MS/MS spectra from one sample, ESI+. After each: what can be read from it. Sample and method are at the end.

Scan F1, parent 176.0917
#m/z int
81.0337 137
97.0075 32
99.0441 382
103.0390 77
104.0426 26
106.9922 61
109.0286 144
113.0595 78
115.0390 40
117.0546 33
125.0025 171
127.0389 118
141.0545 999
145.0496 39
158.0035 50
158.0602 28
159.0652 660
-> Likely formula C7H10O4 ([M+NH4]+, ion C7H14NO4+). Estimated probability 0.97. Eluted at 231 s.
Peak assignments: m/z 81.0337 C5H5O+; m/z 99.0441 C5H7O2+; m/z 103.0390 C4H7O3+; m/z 109.0286 C6H5O2+; m/z 113.0595 C6H9O2+; m/z 127.0389 C6H7O3+; m/z 141.0545 C7H9O3+; m/z 159.0652 C7H11O4+

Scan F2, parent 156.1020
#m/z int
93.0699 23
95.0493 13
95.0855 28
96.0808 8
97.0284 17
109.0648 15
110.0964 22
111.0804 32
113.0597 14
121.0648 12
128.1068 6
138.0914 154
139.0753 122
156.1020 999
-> Likely formula C8H13NO2 ([M+H]+, ion C8H14NO2+). Estimated probability 0.96. Eluted at 234 s.
Peak assignments: m/z 93.0699 C7H9+; m/z 95.0493 C6H7O+; m/z 95.0855 C7H11+; m/z 96.0808 C6H10N+; m/z 97.0284 C5H5O2+; m/z 109.0648 C7H9O+; m/z 110.0964 C7H12N+; m/z 111.0804 C7H11O+; m/z 113.0597 C6H9O2+; m/z 121.0648 C8H9O+; m/z 138.0914 C8H12NO+; m/z 139.0753 C8H11O2+; m/z 156.1020 precursor

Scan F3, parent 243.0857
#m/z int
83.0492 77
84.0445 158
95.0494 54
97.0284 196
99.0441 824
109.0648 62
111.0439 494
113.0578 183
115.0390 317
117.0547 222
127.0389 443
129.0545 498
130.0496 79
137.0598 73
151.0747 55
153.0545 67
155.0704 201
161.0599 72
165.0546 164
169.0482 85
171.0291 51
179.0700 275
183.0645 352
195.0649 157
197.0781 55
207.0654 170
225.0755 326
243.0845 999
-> Not annotated. Eluted at 226 s.

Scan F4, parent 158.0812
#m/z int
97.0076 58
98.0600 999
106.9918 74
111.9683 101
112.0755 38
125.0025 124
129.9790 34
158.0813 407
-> Composition C7H12NO3+; not identified further. Estimated probability 0.99. Eluted at 185 s.
Peak assignments: m/z 98.0600 C5H8NO+; m/z 158.0813 precursor

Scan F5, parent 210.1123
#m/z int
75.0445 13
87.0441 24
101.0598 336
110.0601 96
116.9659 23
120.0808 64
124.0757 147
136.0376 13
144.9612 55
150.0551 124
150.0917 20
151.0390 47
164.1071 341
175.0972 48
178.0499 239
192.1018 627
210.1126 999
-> Composition C11H16NO3+; not identified further. Estimated probability 1.00. Eluted at 205 s.
Peak assignments: m/z 101.0598 C5H9O2+; m/z 110.0601 C6H8NO+; m/z 120.0808 C8H10N+; m/z 124.0757 C7H10NO+; m/z 150.0551 C8H8NO2+; m/z 151.0390 C8H7O3+; m/z 164.1071 C10H14NO+; m/z 192.1018 C11H14NO2+; m/z 210.1126 precursor

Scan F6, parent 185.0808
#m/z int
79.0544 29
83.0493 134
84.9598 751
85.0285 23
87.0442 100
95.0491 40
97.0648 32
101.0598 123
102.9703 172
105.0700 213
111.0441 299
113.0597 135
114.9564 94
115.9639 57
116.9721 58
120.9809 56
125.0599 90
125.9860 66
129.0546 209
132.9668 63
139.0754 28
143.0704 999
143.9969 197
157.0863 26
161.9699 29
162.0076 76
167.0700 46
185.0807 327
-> Composition C9H13O4+; not identified further. Estimated probability 0.98. Eluted at 222 s.
Peak assignments: m/z 83.0493 C5H7O+; m/z 87.0442 C4H7O2+; m/z 101.0598 C5H9O2+; m/z 105.0700 C8H9+; m/z 111.0441 C6H7O2+; m/z 113.0597 C6H9O2+; m/z 125.0599 C7H9O2+; m/z 129.0546 C6H9O3+; m/z 143.0704 C7H11O3+; m/z 167.0700 C9H11O3+; m/z 185.0807 precursor

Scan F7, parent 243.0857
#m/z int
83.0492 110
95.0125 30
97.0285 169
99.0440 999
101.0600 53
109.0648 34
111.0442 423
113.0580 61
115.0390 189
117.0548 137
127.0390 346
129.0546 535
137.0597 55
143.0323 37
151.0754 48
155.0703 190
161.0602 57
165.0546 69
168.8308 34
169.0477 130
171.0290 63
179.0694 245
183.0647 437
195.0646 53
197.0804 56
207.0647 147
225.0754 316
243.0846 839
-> No confident match or formula. Eluted at 217 s.

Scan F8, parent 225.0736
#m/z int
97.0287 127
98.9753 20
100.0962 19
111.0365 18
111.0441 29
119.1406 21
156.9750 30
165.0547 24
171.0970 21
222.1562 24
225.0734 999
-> Likely formula C9H14O5 ([M+Na]+, ion C9H14NaO5+). This ion alone may not settle the call. Estimated probability 0.92. Eluted at 198 s.
Peak assignments: m/z 97.0287 C5H5O2+; m/z 111.0441 C6H7O2+; m/z 165.0547 C9H9O3+; m/z 225.0734 precursor

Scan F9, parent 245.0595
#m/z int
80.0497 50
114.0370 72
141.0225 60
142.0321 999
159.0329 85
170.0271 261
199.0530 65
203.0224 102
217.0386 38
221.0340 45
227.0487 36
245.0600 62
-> Likely formula C9H12N2O4S ([M+H]+, ion C9H13N2O4S+). Estimated probability 0.94. Eluted at 199 s.
Ranked candidates for C9H12N2O4S [M+H]+: O=C(O)CNC(=O)C1CSC2CCC(=O)N21 (in silico) (0.10); O=C(O)CNC(=O)C12CCC(=O)N1CCS2 (in silico) (0.05); none of these (0.85)
Peak assignments: m/z 80.0497 C5H6N+; m/z 114.0370 C5H8NS+; m/z 141.0225 C3H9O4S+; m/z 142.0321 C6H8NOS+; m/z 170.0271 C7H8NO2S+; m/z 199.0530 C8H11N2O2S+; m/z 245.0600 precursor

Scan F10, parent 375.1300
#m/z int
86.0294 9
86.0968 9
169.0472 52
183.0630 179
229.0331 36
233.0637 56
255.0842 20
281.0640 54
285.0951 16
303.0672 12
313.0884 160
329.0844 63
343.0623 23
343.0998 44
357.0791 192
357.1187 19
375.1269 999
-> No annotation. Eluted at 228 s.

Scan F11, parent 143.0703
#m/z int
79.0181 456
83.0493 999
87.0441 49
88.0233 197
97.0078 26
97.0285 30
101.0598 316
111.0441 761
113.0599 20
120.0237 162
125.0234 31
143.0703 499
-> Composition C7H11O3+; not identified further. Estimated probability 1.00. Eluted at 208 s.
Peak assignments: m/z 79.0181 C5H3O+; m/z 83.0493 C5H7O+; m/z 87.0441 C4H7O2+; m/z 101.0598 C5H9O2+; m/z 111.0441 C6H7O2+; m/z 143.0703 precursor

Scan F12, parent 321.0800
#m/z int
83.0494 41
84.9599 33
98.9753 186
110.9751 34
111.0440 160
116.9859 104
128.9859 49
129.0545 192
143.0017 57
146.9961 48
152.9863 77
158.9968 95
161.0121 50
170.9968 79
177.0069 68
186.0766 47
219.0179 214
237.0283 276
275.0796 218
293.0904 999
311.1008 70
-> No confident match or formula. Eluted at 222 s.

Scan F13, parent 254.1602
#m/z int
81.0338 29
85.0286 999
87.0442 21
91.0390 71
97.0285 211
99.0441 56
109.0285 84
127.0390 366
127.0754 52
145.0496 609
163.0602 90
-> Likely formula C10H20O6 ([M+NH4]+, ion C10H24NO6+). Estimated probability 0.99. Eluted at 219 s.
Ranked candidates for C10H20O6 [M+NH4]+: Butyl-a-glucopyranoside, CCCCOC1OC(CO)C(O)C(O)C1O (0.15); 2-butan-2-yloxy-6-(hydroxymethyl)oxane-3,4,5-triol, CCC(C)OC1OC(CO)C(O)C(O)C1O (0.09); 2-(hydroxymethyl)-6-(2-methylpropoxy)oxane-3,4,5-triol, CC(C)COC1OC(CO)C(O)C(O)C1O (0.07); n-butyl-beta-d-fructopyranoside, CCCCOC1(CO)OCC(O)C(O)C1O (0.03); none of these (0.66)
Peak assignments: m/z 85.0286 C4H5O2+; m/z 91.0390 C3H7O3+; m/z 97.0285 C5H5O2+; m/z 99.0441 C5H7O2+; m/z 109.0285 C6H5O2+; m/z 127.0390 C6H7O3+; m/z 127.0754 C7H11O2+

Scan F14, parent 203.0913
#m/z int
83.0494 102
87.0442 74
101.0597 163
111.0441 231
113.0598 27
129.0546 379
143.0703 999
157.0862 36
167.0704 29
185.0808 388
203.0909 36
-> Composition C9H15O5+; not identified further. Estimated probability 1.00. Eluted at 170 s.
Peak assignments: m/z 83.0494 C5H7O+; m/z 87.0442 C4H7O2+; m/z 101.0597 C5H9O2+; m/z 111.0441 C6H7O2+; m/z 129.0546 C6H9O3+; m/z 143.0703 C7H11O3+; m/z 185.0808 C9H13O4+; m/z 203.0909 precursor

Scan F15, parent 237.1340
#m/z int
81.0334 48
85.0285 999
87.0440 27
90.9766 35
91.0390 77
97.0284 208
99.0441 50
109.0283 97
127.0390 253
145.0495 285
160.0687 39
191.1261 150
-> Likely formula C10H20O6 ([M+H]+, ion C10H21O6+). Class: Organooxygen compounds. Estimated probability 0.98. Eluted at 207 s.
Ranked candidates for C10H20O6 [M+H]+: Butyl-a-glucopyranoside, CCCCOC1OC(CO)C(O)C(O)C1O (0.11); 2-butan-2-yloxy-6-(hydroxymethyl)oxane-3,4,5-triol, CCC(C)OC1OC(CO)C(O)C(O)C1O (0.05); 2-(hydroxymethyl)-6-(2-methylpropoxy)oxane-3,4,5-triol, CC(C)COC1OC(CO)C(O)C(O)C1O (0.05); none of these (0.79)
Peak assignments: m/z 81.0334 C5H5O+; m/z 85.0285 C4H5O2+; m/z 91.0390 C3H7O3+; m/z 97.0284 C5H5O2+; m/z 99.0441 C5H7O2+; m/z 109.0283 C6H5O2+; m/z 127.0390 C6H7O3+

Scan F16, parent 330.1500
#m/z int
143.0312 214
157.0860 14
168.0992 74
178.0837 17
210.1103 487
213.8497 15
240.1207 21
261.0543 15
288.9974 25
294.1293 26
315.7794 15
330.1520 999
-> Likely formula C13H25NO7 ([M+Na]+, ion C13H25NNaO7+). Estimated probability 0.98. Eluted at 208 s.
Peak assignments: m/z 143.0312 C4H8NaO4+; m/z 168.0992 C7H15NNaO2+; m/z 210.1103 C9H17NNaO3+; m/z 240.1207 C10H19NNaO4+; m/z 330.1520 precursor

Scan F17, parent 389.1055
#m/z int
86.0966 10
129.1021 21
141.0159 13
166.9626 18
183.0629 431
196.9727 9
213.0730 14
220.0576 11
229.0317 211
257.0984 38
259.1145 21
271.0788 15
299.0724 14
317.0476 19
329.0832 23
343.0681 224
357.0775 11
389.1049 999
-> Likely formula C14H22O11 ([M+Na]+, ion C14H22NaO11+). Estimated probability 0.97. Eluted at 217 s.
Peak assignments: m/z 183.0629 C7H12NaO4+; m/z 229.0317 C7H10NaO7+; m/z 257.0984 C10H18NaO6+; m/z 259.1145 C10H20NaO6+; m/z 317.0476 C10H14NaO10+; m/z 329.0832 C12H18NaO9+; m/z 389.1049 precursor

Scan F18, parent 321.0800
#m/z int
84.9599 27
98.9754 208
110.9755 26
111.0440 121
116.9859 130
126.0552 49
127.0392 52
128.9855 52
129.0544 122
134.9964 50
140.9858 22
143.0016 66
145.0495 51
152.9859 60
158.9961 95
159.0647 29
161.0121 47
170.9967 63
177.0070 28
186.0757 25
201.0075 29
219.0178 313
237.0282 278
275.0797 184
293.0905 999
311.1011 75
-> Unassigned. Eluted at 209 s.

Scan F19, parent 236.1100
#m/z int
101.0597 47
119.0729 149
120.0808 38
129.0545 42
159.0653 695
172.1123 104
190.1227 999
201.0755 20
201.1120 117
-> Unknown. Eluted at 198 s.

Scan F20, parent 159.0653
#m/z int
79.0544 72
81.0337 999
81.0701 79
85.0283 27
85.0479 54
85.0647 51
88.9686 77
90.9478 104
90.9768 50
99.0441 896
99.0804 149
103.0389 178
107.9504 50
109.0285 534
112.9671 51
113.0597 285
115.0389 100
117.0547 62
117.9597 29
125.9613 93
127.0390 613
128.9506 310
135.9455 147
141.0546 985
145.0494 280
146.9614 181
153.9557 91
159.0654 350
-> Composition C7H11O4+; not identified further. Estimated probability 1.00. Eluted at 228 s.
Peak assignments: m/z 79.0544 C6H7+; m/z 81.0337 C5H5O+; m/z 81.0701 C6H9+; m/z 85.0647 C5H9O+; m/z 99.0441 C5H7O2+; m/z 103.0389 C4H7O3+; m/z 109.0285 C6H5O2+; m/z 113.0597 C6H9O2+; m/z 115.0389 C5H7O3+; m/z 117.0547 C5H9O3+; m/z 127.0390 C6H7O3+; m/z 141.0546 C7H9O3+; m/z 145.0494 C6H9O4+; m/z 159.0654 precursor

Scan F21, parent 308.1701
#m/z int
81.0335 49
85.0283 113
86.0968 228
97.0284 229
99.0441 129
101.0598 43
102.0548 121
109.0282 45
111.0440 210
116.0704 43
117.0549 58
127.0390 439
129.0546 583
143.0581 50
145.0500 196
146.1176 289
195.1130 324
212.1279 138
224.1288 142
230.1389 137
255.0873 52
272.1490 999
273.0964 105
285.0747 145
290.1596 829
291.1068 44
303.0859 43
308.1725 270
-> Likely formula C13H25NO7 ([M+H]+, ion C13H26NO7+). Estimated probability 0.85. Eluted at 193 s.
Peak assignments: m/z 81.0335 C5H5O+; m/z 85.0283 C4H5O2+; m/z 86.0968 C5H12N+; m/z 97.0284 C5H5O2+; m/z 99.0441 C5H7O2+; m/z 101.0598 C5H9O2+; m/z 102.0548 C4H8NO2+; m/z 109.0282 C6H5O2+; m/z 111.0440 C6H7O2+; m/z 116.0704 C5H10NO2+; m/z 117.0549 C5H9O3+; m/z 127.0390 C6H7O3+; m/z 129.0546 C6H9O3+; m/z 145.0500 C6H9O4+; m/z 146.1176 C7H16NO2+; m/z 212.1279 C11H18NO3+; m/z 224.1288 C12H18NO3+; m/z 230.1389 C11H20NO4+; m/z 272.1490 C13H22NO5+; m/z 290.1596 C13H24NO6+; m/z 308.1725 precursor

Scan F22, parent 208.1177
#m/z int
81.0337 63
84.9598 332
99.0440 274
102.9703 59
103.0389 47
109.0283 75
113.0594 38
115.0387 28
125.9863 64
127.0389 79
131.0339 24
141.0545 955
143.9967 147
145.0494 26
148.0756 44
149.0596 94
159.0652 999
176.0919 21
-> Likely formula C8H14O5 ([M+NH4]+, ion C8H18NO5+). Estimated probability 0.97. Eluted at 224 s.
Ranked candidates for C8H14O5 [M+NH4]+: COCC1OC(C(=O)OC)CC1O (0.05); dimethyl 2-(2-hydroxypropyl)propanedioate, COC(=O)C(CC(C)O)C(=O)OC (0.05); methyl (2S,4R,6R)-4-hydroxy-6-methoxyoxane-2-carboxylate, COC(=O)C1CC(O)CC(OC)O1 (0.03); none of these (0.87)
Peak assignments: m/z 81.0337 C5H5O+; m/z 99.0440 C5H7O2+; m/z 103.0389 C4H7O3+; m/z 109.0283 C6H5O2+; m/z 127.0389 C6H7O3+; m/z 141.0545 C7H9O3+; m/z 159.0652 C7H11O4+

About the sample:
Sample origin: Serratia plymuthica
Mass spectrometer: Q-Exactive
Preparation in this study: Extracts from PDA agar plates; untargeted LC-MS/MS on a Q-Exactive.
Medium: PDA agar
Treatment: monoculture
Dataset: Fusarium - Serratia Interaction
Repository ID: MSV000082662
